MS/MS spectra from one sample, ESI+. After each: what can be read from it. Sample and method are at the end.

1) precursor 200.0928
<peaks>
mz: 66.0338 height: 502 ann: C4H4N+;
mz: 74.0963 height: 42;
mz: 109.0395 height: 62;
mz: 109.0645 height: 30;
mz: 118.0396 height: 999 ann: C6H4N3+ (C4H6N2 lost);
mz: 132.0554 height: 39;
mz: 133.0629 height: 31;
mz: 136.0500 height: 148;
mz: 155.0157 height: 30;
mz: 159.0660 height: 261 ann: C8H7N4+ (C2H3N lost);
mz: 160.0736 height: 121 ann: C8H8N4+•;
mz: 200.0915 height: 137 ann: precursor
</peaks>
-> The ion is C10H10N5+. Confidence 1.00. Observed at 574 s.

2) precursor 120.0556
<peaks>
mz: 52.0184 height: 225 ann: C3H2N+ (C3H4N2 lost);
mz: 53.0265 height: 20;
mz: 54.0339 height: 20 ann: C3H4N+ (C3H2N2 lost);
mz: 66.0338 height: 55 ann: C4H4N+ (C2H2N2 lost);
mz: 68.0495 height: 29;
mz: 79.0289 height: 492 ann: C4H3N2+ (C2H3N lost);
mz: 80.0367 height: 164 ann: C4H4N2+•;
mz: 81.0448 height: 19;
mz: 91.8980 height: 17;
mz: 92.0493 height: 18;
mz: 92.0570 height: 17;
mz: 93.0445 height: 472 ann: C5H5N2+ (HCN lost);
mz: 93.0696 height: 26;
mz: 102.0908 height: 33;
mz: 103.0542 height: 106;
mz: 120.0554 height: 999 ann: precursor
</peaks>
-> The ion is C6H6N3+. Confidence 1.00. Observed at 574 s.

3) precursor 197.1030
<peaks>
mz: 55.0544 height: 68 ann: C4H7+;
mz: 67.0543 height: 130 ann: C5H7+;
mz: 79.0541 height: 80 ann: C6H7+;
mz: 81.0697 height: 222 ann: C6H9+;
mz: 91.0538 height: 82;
mz: 94.9392 height: 60;
mz: 95.0602 height: 270 ann: C5H7N2+;
mz: 95.0853 height: 132;
mz: 96.0554 height: 85 ann: C4H6N3+;
mz: 113.0818 height: 881 ann: C4H9N4+ (C4H4O2 lost);
mz: 119.0851 height: 167;
mz: 133.1009 height: 134;
mz: 137.0817 height: 999 ann: C6H9N4+ (C2H4O2 lost);
mz: 147.1171 height: 102;
mz: 150.1023 height: 75;
mz: 155.0920 height: 400 ann: C6H11N4O+ (C2H2O lost);
mz: 161.1324 height: 62;
mz: 165.1266 height: 191;
mz: 179.0923 height: 943 ann: C8H11N4O+ (H2O lost);
mz: 179.1403 height: 76;
mz: 197.1021 height: 117 ann: precursor
</peaks>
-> C8H13N4O2+; most likely C8H12N4O2 as [M+H]+. No structure assigned. Confidence 0.95. Observed at 577 s.

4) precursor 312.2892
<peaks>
mz: 55.0544 height: 75 ann: C4H7+;
mz: 57.0700 height: 270 ann: C4H9+;
mz: 69.0698 height: 92 ann: C5H9+;
mz: 71.0854 height: 124 ann: C5H11+;
mz: 81.0697 height: 39;
mz: 83.0853 height: 74 ann: C6H11+;
mz: 85.1009 height: 48 ann: C6H13+;
mz: 95.0853 height: 34;
mz: 97.1009 height: 43 ann: C7H13+;
mz: 103.0751 height: 126 ann: C5H11O2+;
mz: 117.0907 height: 66 ann: C6H13O2+;
mz: 271.2623 height: 999 ann: C17H35O2+ (C2H3N lost)
</peaks>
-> Tentative composition C19H38NO2+. Confidence 0.75. Observed at 577 s.

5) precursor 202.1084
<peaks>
mz: 68.0495 height: 54 ann: C4H6N+;
mz: 79.0289 height: 90 ann: C4H3N2+;
mz: 93.0446 height: 122 ann: C5H5N2+;
mz: 95.0605 height: 31;
mz: 119.0601 height: 31;
mz: 120.0553 height: 210 ann: C6H6N3+ (C4H6N2 lost);
mz: 121.0631 height: 51;
mz: 134.0706 height: 55 ann: C7H8N3+ (C3H4N2 lost);
mz: 161.0817 height: 999 ann: C8H9N4+ (C2H3N lost);
mz: 179.0926 height: 57;
mz: 202.1080 height: 218 ann: precursor
</peaks>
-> The ion is C10H12N5+. Confidence 1.00. Observed at 578 s.

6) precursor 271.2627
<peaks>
mz: 55.0543 height: 124 ann: C4H7+;
mz: 57.0700 height: 440 ann: C4H9+;
mz: 59.0493 height: 44 ann: C3H7O+;
mz: 67.0541 height: 45 ann: C5H7+;
mz: 69.0698 height: 158 ann: C5H9+;
mz: 71.0492 height: 55 ann: C4H7O+;
mz: 71.0854 height: 202 ann: C5H11+;
mz: 73.0645 height: 39 ann: C4H9O+;
mz: 81.0698 height: 46 ann: C6H9+;
mz: 83.0854 height: 108 ann: C6H11+;
mz: 85.1009 height: 76 ann: C6H13+;
mz: 89.0597 height: 47;
mz: 95.0852 height: 55 ann: C7H11+;
mz: 97.1009 height: 65 ann: C7H13+;
mz: 103.0751 height: 194 ann: C5H11O2+;
mz: 107.0850 height: 41 ann: C8H11+;
mz: 109.1007 height: 32 ann: C8H13+;
mz: 111.0800 height: 27 ann: C7H11O+;
mz: 117.0909 height: 126 ann: C6H13O2+;
mz: 121.1010 height: 42 ann: C9H13+;
mz: 131.1061 height: 39 ann: C7H15O2+;
mz: 271.2621 height: 999 ann: precursor
</peaks>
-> The ion is C17H35O2+. Confidence 1.00. May be an in-source fragment of scan 4. Observed at 579 s.

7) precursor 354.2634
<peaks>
mz: 55.0544 height: 514 ann: C4H7+;
mz: 57.0700 height: 242 ann: C4H9+;
mz: 60.0445 height: 999 ann: C2H6NO+;
mz: 67.0542 height: 532 ann: C5H7+;
mz: 69.0698 height: 810 ann: C5H9+;
mz: 79.0540 height: 233 ann: C6H7+;
mz: 81.0697 height: 804 ann: C6H9+;
mz: 83.0853 height: 515 ann: C6H11+;
mz: 93.0697 height: 275 ann: C7H9+;
mz: 95.0853 height: 694 ann: C7H11+;
mz: 97.1008 height: 298 ann: C7H13+;
mz: 107.0854 height: 231 ann: C8H11+;
mz: 109.1009 height: 431 ann: C8H13+;
mz: 121.1007 height: 222 ann: C9H13+;
mz: 133.1007 height: 219 ann: C10H13+;
mz: 142.1586 height: 341 ann: C9H20N+;
mz: 154.1221 height: 221 ann: C9H16NO+;
mz: 278.2469 height: 240 ann: C18H32NO+ (C2H4O3 lost);
mz: 280.2626 height: 372 ann: C18H34NO+ (C2H2O3 lost);
mz: 312.2888 height: 943;
mz: 322.2370 height: 571 ann: C19H32NO3+ (CH4O lost);
mz: 354.2628 height: 375 ann: precursor
</peaks>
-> The ion is C20H36NO4+. Confidence 0.96. Observed at 580 s.

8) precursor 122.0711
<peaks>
mz: 54.0340 height: 234 ann: C3H4N+ (C3H4N2 lost);
mz: 68.0494 height: 91 ann: C4H6N+ (C2H2N2 lost);
mz: 80.0494 height: 20 ann: C5H6N+ (CH2N2 lost);
mz: 81.0445 height: 462 ann: C4H5N2+ (C2H3N lost);
mz: 82.0479 height: 29;
mz: 82.0523 height: 58;
mz: 93.0446 height: 22 ann: C5H5N2+ (CH3N lost);
mz: 94.0650 height: 17;
mz: 95.0602 height: 193 ann: C5H7N2+ (HCN lost);
mz: 105.0445 height: 32 ann: C6H5N2+ (NH3 lost);
mz: 122.0710 height: 999 ann: precursor
</peaks>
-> The ion is C6H8N3+. Confidence 1.00. Observed at 581 s.

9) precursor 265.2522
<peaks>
mz: 55.0544 height: 516 ann: C4H7+;
mz: 57.0701 height: 317 ann: C4H9+;
mz: 67.0541 height: 409 ann: C5H7+;
mz: 69.0698 height: 798 ann: C5H9+;
mz: 71.0854 height: 130 ann: C5H11+;
mz: 79.0541 height: 222 ann: C6H7+;
mz: 81.0697 height: 804 ann: C6H9+;
mz: 83.0852 height: 695 ann: C6H11+;
mz: 93.0696 height: 447 ann: C7H9+;
mz: 95.0853 height: 659 ann: C7H11+;
mz: 97.0645 height: 151 ann: C6H9O+;
mz: 97.1010 height: 532 ann: C7H13+;
mz: 107.0852 height: 374 ann: C8H11+;
mz: 109.1009 height: 404 ann: C8H13+;
mz: 111.0802 height: 129 ann: C7H11O+;
mz: 111.1166 height: 128 ann: C8H15+;
mz: 121.1010 height: 459 ann: C9H13+;
mz: 123.1166 height: 173 ann: C9H15+;
mz: 135.1166 height: 400 ann: C10H15+;
mz: 149.1320 height: 232 ann: C11H17+;
mz: 247.2409 height: 616 ann: C18H31+ (H2O lost);
mz: 265.2518 height: 999 ann: precursor
</peaks>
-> The ion is C18H33O+. Class: Fatty Acyls. Confidence 1.00. Observed at 586 s.

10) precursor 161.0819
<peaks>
mz: 66.0339 height: 40 ann: C4H4N+ (C4H5N3 lost);
mz: 67.0291 height: 31;
mz: 68.0494 height: 125 ann: C4H6N+ (C4H3N3 lost);
mz: 79.0289 height: 346 ann: C4H3N2+ (C4H6N2 lost);
mz: 91.0542 height: 39;
mz: 93.0445 height: 259 ann: C5H5N2+ (C3H4N2 lost);
mz: 95.0602 height: 33;
mz: 96.0442 height: 30;
mz: 105.0697 height: 43;
mz: 107.0603 height: 45 ann: C6H7N2+ (C2H2N2 lost);
mz: 119.0854 height: 36;
mz: 120.0554 height: 999 ann: C6H6N3+ (C2H3N lost);
mz: 121.0634 height: 316 ann: C6H7N3+•;
mz: 134.0709 height: 121 ann: C7H8N3+ (HCN lost);
mz: 138.0662 height: 67;
mz: 161.0820 height: 587 ann: precursor
</peaks>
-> The ion is C8H9N4+. Confidence 1.00. Observed at 588 s.

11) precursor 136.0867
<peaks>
mz: 54.0340 height: 175 ann: C3H4N+ (C4H6N2 lost);
mz: 56.0497 height: 23;
mz: 68.0494 height: 221 ann: C4H6N+ (C3H4N2 lost);
mz: 81.0446 height: 56 ann: C4H5N2+ (C3H5N lost);
mz: 91.0541 height: 64;
mz: 93.0446 height: 104 ann: C5H5N2+ (C2H5N lost);
mz: 94.0480 height: 47;
mz: 94.0649 height: 30 ann: C6H8N+ (CH2N2 lost);
mz: 94.0730 height: 24;
mz: 95.0602 height: 690 ann: C5H7N2+ (C2H3N lost);
mz: 96.0680 height: 420;
mz: 107.0601 height: 46 ann: C6H7N2+ (CH3N lost);
mz: 108.0554 height: 60 ann: C5H6N3+ (C2H4 lost);
mz: 109.0758 height: 416 ann: C6H9N2+ (HCN lost);
mz: 119.0599 height: 29 ann: C7H7N2+ (NH3 lost);
mz: 136.0867 height: 999 ann: precursor
</peaks>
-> The ion is C7H10N3+. Confidence 1.00. Observed at 588 s.

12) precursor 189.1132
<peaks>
mz: 66.0338 height: 314 ann: C4H4N+;
mz: 107.0602 height: 915 ann: C6H7N2+ (C4H6N2 lost);
mz: 148.0865 height: 999 ann: C8H10N3+ (C2H3N lost);
mz: 189.1129 height: 320 ann: precursor
</peaks>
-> The ion is C10H13N4+. Confidence 1.00. Observed at 590 s.

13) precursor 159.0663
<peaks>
mz: 54.0079 height: 38;
mz: 56.0496 height: 81;
mz: 57.0530 height: 49;
mz: 66.0338 height: 999 ann: C4H4N+ (C4H3N3 lost);
mz: 67.0290 height: 385 ann: C3H3N2+ (C5H4N2 lost);
mz: 68.0579 height: 34;
mz: 70.0730 height: 35;
mz: 72.0440 height: 44;
mz: 77.0132 height: 347 ann: C4HN2+ (C4H6N2 lost);
mz: 87.0997 height: 45;
mz: 91.0541 height: 57;
mz: 113.1152 height: 146;
mz: 117.0699 height: 57;
mz: 118.0396 height: 762 ann: C6H4N3+ (C2H3N lost);
mz: 119.9657 height: 48;
mz: 131.0852 height: 93;
mz: 132.0553 height: 67 ann: C7H6N3+ (HCN lost);
mz: 136.0503 height: 132;
mz: 159.0660 height: 452 ann: precursor
</peaks>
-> The ion is C8H7N4+. Confidence 0.94. Observed at 594 s.

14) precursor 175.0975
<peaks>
mz: 66.0338 height: 103 ann: C4H4N+;
mz: 81.0445 height: 52 ann: C4H5N2+ (C5H6N2 lost);
mz: 81.0697 height: 57 ann: C6H9+ (C3H2N4 lost);
mz: 83.0602 height: 258 ann: C4H7N2+ (C5H4N2 lost);
mz: 88.0212 height: 52;
mz: 91.0541 height: 161 ann: C7H7+ (C2H4N4 lost);
mz: 92.0368 height: 207 ann: C5H4N2+•;
mz: 93.0351 height: 54;
mz: 93.0390 height: 210;
mz: 93.0449 height: 395 ann: C5H5N2+ (C4H6N2 lost);
mz: 105.0695 height: 119;
mz: 107.0605 height: 107 ann: C6H7N2+ (C3H4N2 lost);
mz: 111.0553 height: 56;
mz: 119.0848 height: 204;
mz: 121.0757 height: 50 ann: C7H9N2+ (C2H2N2 lost);
mz: 133.0630 height: 83 ann: C7H7N3+•;
mz: 133.1008 height: 107;
mz: 134.0718 height: 644 ann: C7H8N3+ (C2H3N lost);
mz: 135.0789 height: 313 ann: C7H9N3+•;
mz: 147.1170 height: 75;
mz: 148.0855 height: 151;
mz: 175.0970 height: 999 ann: precursor
</peaks>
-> The ion is C9H11N4+. Confidence 0.99. Observed at 596 s.

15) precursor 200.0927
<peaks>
mz: 56.0498 height: 33;
mz: 66.0338 height: 731 ann: C4H4N+;
mz: 74.0963 height: 42;
mz: 77.0131 height: 32;
mz: 109.0394 height: 61;
mz: 118.0397 height: 999 ann: C6H4N3+ (C4H6N2 lost);
mz: 119.0602 height: 35;
mz: 132.0554 height: 35;
mz: 133.0631 height: 63;
mz: 136.0503 height: 162;
mz: 159.0661 height: 317 ann: C8H7N4+ (C2H3N lost);
mz: 160.0735 height: 131 ann: C8H8N4+•;
mz: 200.0926 height: 206 ann: precursor
</peaks>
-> The ion is C10H10N5+. Confidence 1.00. Observed at 597 s.

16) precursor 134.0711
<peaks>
mz: 52.0185 height: 14 ann: C3H2N+ (C4H6N2 lost);
mz: 56.0497 height: 18 ann: C3H6N+ (C4H2N2 lost);
mz: 66.0296 height: 23;
mz: 66.0340 height: 114 ann: C4H4N+ (C3H4N2 lost);
mz: 80.0496 height: 35 ann: C5H6N+ (C2H2N2 lost);
mz: 81.0445 height: 16 ann: C4H5N2+ (C3H3N lost);
mz: 93.0446 height: 245 ann: C5H5N2+ (C2H3N lost);
mz: 94.0530 height: 21;
mz: 101.0689 height: 12;
mz: 105.0700 height: 36;
mz: 106.0652 height: 34;
mz: 106.0723 height: 14;
mz: 107.0604 height: 121 ann: C6H7N2+ (HCN lost);
mz: 108.0559 height: 17 ann: C5H6N3+ (C2H2 lost);
mz: 111.0551 height: 22;
mz: 125.0708 height: 22;
mz: 134.0713 height: 999 ann: precursor
</peaks>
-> The ion is C7H8N3+. Confidence 1.00. Observed at 599 s.

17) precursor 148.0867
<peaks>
mz: 66.0212 height: 129 ann: C3H2N2+•;
mz: 66.0338 height: 999 ann: C4H4N+ (C4H6N2 lost);
mz: 67.0290 height: 485 ann: C3H3N2+ (C5H7N lost);
mz: 80.0495 height: 69 ann: C5H6N+ (C3H4N2 lost);
mz: 105.0443 height: 48 ann: C6H5N2+ (C2H5N lost);
mz: 105.0697 height: 175;
mz: 106.0476 height: 40;
mz: 107.0601 height: 902 ann: C6H7N2+ (C2H3N lost);
mz: 108.0678 height: 85;
mz: 125.0707 height: 43;
mz: 148.0865 height: 980 ann: precursor
</peaks>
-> The ion is C8H10N3+. Confidence 1.00. Observed at 601 s.

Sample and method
Organism: Mus musculus
Mass spectrometer: Q Exactive
Data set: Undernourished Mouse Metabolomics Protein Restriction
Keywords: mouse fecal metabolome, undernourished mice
